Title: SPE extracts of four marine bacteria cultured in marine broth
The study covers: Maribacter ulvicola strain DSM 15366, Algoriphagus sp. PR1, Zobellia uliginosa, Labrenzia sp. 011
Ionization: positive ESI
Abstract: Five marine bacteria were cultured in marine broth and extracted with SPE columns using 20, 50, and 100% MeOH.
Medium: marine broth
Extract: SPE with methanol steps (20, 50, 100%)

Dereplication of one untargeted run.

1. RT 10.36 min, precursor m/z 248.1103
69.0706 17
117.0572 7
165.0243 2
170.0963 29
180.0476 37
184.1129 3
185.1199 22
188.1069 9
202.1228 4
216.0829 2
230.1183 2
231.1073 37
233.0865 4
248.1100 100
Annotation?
The ion is C14H18NOS+. Class: Indoles and derivatives. Confidence 0.96.
Fragment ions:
- 248.1100: C14H18NOS+ (precursor)
- 231.1073: C14H17NS+•
- 216.0829: C13H14NS+ loss of CH4O
- 202.1228: C13H16NO+ loss of CH2S
- 188.1069: C12H14NO+ loss of C2H4S
- 185.1199: C13H15N+•
- 184.1129: C13H14N+ loss of CH4OS
- 180.0476: C9H10NOS+ loss of C5H8
- 170.0963: C12H12N+ loss of C2H6OS
- 117.0572: C8H7N+•
- 69.0706: C5H9+

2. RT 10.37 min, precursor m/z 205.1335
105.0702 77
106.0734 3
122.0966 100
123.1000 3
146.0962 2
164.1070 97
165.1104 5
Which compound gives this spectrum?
The ion is C12H17N2O+. Confidence 1.00.
Fragment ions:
- 164.1070: C10H14NO+ loss of C2H3N
- 122.0966: C8H12N+ loss of C4H5NO
- 105.0702: C8H9+

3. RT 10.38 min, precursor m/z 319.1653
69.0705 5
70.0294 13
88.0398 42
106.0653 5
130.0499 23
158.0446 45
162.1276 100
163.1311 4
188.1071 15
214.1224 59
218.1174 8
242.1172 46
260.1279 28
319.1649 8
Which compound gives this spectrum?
Level 3: related to the [M+H]+ ion of a known compound, CC(=O)NC(CC(=O)c1ccccc1N)C(=O)O, with +C5H8 (+68.0626 Da). That gives C17H22N2O4 ([M+H]+).
Fragment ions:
- 319.1649: C17H23N2O4+ (precursor)
- 260.1279: C15H18NO3+ loss of C2H5NO
- 242.1172: C15H16NO2+ loss of C2H7NO2
- 218.1174: C13H16NO2+
- 214.1224: C14H16NO+
- 188.1071: C12H14NO+
- 162.1276: C11H16N+
- 158.0446: C6H8NO4+
- 130.0499: C5H8NO3+
- 88.0398: C3H6NO2+
- 70.0294: C3H4NO+
- 69.0705: C5H9+

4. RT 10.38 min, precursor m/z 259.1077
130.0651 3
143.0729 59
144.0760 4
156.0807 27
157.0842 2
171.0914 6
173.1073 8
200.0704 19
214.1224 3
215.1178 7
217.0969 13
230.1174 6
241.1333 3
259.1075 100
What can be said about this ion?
The ion is C14H15N2O3+. Confidence 1.00.
Fragment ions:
- 259.1075: C14H15N2O3+ (precursor)
- 217.0969: C12H13N2O2+ loss of C2H2O
- 215.1178: C13H15N2O+ loss of CO2
- 200.0704: C12H10NO2+ loss of C2H5NO
- 173.1073: C11H13N2+ loss of C3H2O3
- 171.0914: C11H11N2+ loss of C3H4O3
- 156.0807: C11H10N+
- 143.0729: C10H9N+•
- 130.0651: C9H8N+

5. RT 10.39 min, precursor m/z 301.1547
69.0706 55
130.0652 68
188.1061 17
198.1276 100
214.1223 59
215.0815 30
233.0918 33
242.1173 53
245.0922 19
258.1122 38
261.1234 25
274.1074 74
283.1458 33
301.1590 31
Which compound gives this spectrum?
Ion C17H21N2O3+, likely [M+H]+ of C17H20N2O3; structure open. Confidence 0.93.
Ranked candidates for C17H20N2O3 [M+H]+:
- COC(=O)C(Cc1c[nH]c2c(CC=C(C)C)cccc12)=NO 0.06
- CC(C)=CCc1ccc2c(CC(=O)NCC(=O)O)c[nH]c2c1 (in silico) 0.05
- something else 0.89
Fragment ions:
- 261.1234: C14H17N2O3+ loss of C3H4
- 258.1122: C15H16NO3+ loss of C2H5N
- 245.0922: C13H13N2O3+ loss of C4H8
- 242.1173: C15H16NO2+ loss of C2H5NO
- 233.0918: C12H13N2O3+ loss of C5H8
- 215.0815: C12H11N2O2+ loss of C5H10O
- 214.1223: C14H16NO+ loss of C3H5NO2
- 198.1276: C14H16N+
- 188.1061: C12H14NO+
- 130.0652: C9H8N+
- 69.0706: C5H9+

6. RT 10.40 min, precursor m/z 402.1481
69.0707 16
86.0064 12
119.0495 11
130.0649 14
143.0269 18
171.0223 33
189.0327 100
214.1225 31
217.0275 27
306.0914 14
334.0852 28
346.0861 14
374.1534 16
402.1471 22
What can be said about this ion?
Ion C20H24N3O4S+, likely [M+H]+ of C20H23N3O4S; structure open. Confidence 0.93.
Fragment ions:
- 402.1471: C20H24N3O4S+ (precursor)
- 374.1534: C19H24N3O3S+ loss of CO
- 346.0861: C16H16N3O4S+ loss of C4H8
- 334.0852: C15H16N3O4S+ loss of C5H8
- 306.0914: C14H16N3O3S+ loss of C6H8O
- 214.1225: C14H16NO+
- 143.0269: C5H7N2OS+
- 130.0649: C9H8N+
- 119.0495: C8H7O+
- 86.0064: C3H4NS+
- 69.0707: C5H9+

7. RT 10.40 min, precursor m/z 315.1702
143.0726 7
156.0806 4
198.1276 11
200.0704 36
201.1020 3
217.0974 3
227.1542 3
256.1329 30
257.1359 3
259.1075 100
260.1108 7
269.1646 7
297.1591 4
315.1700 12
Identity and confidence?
The ion is C18H23N2O3+. Confidence 1.00.
Fragment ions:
- 315.1700: C18H23N2O3+ (precursor)
- 269.1646: C17H21N2O+ loss of CH2O2
- 259.1075: C14H15N2O3+ loss of C4H8
- 256.1329: C16H18NO2+ loss of C2H5NO
- 200.0704: C12H10NO2+
- 198.1276: C14H16N+

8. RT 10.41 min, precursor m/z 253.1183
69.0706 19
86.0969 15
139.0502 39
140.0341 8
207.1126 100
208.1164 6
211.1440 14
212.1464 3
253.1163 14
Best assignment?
Ion C12H17N2O4+, likely [M+H]+ of C12H16N2O4; structure open. Confidence 0.95.
Ranked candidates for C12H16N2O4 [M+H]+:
- CCC(C)C(NC(=O)c1ncccc1O)C(=O)O 0.16
- something else 0.84
Fragment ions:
- 253.1163: C12H17N2O4+ (precursor)
- 207.1126: C11H15N2O2+ loss of CH2O2
- 140.0341: C6H6NO3+
- 139.0502: C6H7N2O2+
- 86.0969: C5H12N+
- 69.0706: C5H9+
